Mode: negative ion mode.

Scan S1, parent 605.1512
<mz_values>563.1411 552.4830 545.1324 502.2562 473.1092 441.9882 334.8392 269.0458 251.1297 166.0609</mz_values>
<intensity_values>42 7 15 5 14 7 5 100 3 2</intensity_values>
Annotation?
Composition C28H29O15-; not identified further. Retention time: 91.6 min. Collision energy 35.
Annotated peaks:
- 269.0458 C15H9O5-
- 473.1092 C23H21O11-
- 545.1324 C26H25O13- (C2H4O2 lost)
- 563.1411 C26H27O14- (C2H2O lost)

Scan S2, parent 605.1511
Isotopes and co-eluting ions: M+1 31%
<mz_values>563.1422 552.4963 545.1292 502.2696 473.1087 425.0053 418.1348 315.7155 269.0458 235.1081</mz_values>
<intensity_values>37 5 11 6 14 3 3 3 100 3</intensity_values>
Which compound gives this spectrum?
Composition C28H29O15-; not identified further. Retention time: 90.5 min. Collision energy 35.
Annotated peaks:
- 269.0458 C15H9O5-
- 473.1087 C23H21O11-
- 545.1292 C26H25O13- (C2H4O2 lost)
- 563.1422 C26H27O14- (C2H2O lost)

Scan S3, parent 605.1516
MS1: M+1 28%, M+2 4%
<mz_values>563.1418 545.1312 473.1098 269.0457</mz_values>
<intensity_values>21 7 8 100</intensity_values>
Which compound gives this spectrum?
Ion C28H29O15-, likely [M-H]- of C28H30O15; structure open. Retention time: 88.6 min. Collision energy 35.
Annotated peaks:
- 269.0457 C15H9O5-
- 473.1098 C23H21O11-
- 545.1312 C26H25O13- (C2H4O2 lost)
- 563.1418 C26H27O14- (C2H2O lost)
Chance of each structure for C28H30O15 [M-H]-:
- 6''-Acetylapiin, CC(=O)OCC1OC(Oc2cc(O)c3c(=O)cc(-c4ccc(O)cc4)oc3c2)C(OC2OCC(O)(CO)C2O)C(O)C1O 0.15
- other 0.85

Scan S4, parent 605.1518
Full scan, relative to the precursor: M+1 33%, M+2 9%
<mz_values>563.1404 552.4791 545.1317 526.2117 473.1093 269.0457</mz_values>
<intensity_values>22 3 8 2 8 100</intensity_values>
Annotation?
Ion C28H29O15-, likely [M-H]- of C28H30O15; structure open. Retention time: 89.5 min. Collision energy 35.
Annotated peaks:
- 269.0457 C15H9O5-
- 473.1093 C23H21O11-
- 545.1317 C26H25O13- (C2H4O2 lost)
- 563.1404 C26H27O14- (C2H2O lost)
Chance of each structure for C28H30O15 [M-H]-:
- 6''-Acetylapiin, CC(=O)OCC1OC(Oc2cc(O)c3c(=O)cc(-c4ccc(O)cc4)oc3c2)C(OC2OCC(O)(CO)C2O)C(O)C1O 0.15
- other 0.85

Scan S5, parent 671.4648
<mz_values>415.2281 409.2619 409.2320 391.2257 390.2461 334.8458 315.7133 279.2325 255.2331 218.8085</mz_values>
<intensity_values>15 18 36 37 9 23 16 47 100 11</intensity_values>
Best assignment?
Composition C37H68O8P-; not identified further. Class: Glycerophospholipids. Retention time: 93.7 min. Collision energy 35.
Annotated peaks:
- 255.2331 C16H31O2-
- 279.2325 C18H31O2-
- 391.2257 C19H36O6P-

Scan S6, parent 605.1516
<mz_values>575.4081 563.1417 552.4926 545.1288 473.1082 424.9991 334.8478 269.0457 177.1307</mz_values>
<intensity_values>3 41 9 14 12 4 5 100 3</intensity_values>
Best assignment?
Composition C28H29O15-; not identified further. Retention time: 92.5 min. Collision energy 35.
Annotated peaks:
- 269.0457 C15H9O5-
- 473.1082 C23H21O11-
- 545.1288 C26H25O13- (C2H4O2 lost)
- 563.1417 C26H27O14- (C2H2O lost)

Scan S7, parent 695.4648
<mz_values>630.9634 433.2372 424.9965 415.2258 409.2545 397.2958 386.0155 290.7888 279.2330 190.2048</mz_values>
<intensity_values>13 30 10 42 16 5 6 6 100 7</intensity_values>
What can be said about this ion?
Composition C39H68O8P-; not identified further. Class: Glycerophospholipids. Retention time: 90.9 min. Collision energy 35.
Annotated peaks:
- 279.2330 C18H31O2-
- 397.2958 C23H41O5-
- 415.2258 C21H36O6P-
- 433.2372 C21H38O7P-

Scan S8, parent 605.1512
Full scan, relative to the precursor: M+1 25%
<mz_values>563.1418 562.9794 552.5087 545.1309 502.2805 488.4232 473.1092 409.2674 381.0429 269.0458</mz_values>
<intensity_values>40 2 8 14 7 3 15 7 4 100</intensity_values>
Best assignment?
Composition C28H29O15-; not identified further. Retention time: 93.4 min. Collision energy 35.
Annotated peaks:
- 269.0458 C15H9O5-
- 473.1092 C23H21O11-
- 545.1309 C26H25O13- (C2H4O2 lost)
- 563.1418 C26H27O14- (C2H2O lost)

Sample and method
Listed for the study as a whole: Petroselinum crispum, blank sample
MS platform: LTQ-FT (Thermo Fisher Scientific)
Sample: treatment: greenhouse grown, 34S labeled; organism: Petroselinum crispum; cultivar: Paramount; tissue: shoot
Title: LC-MS analysis of parsley
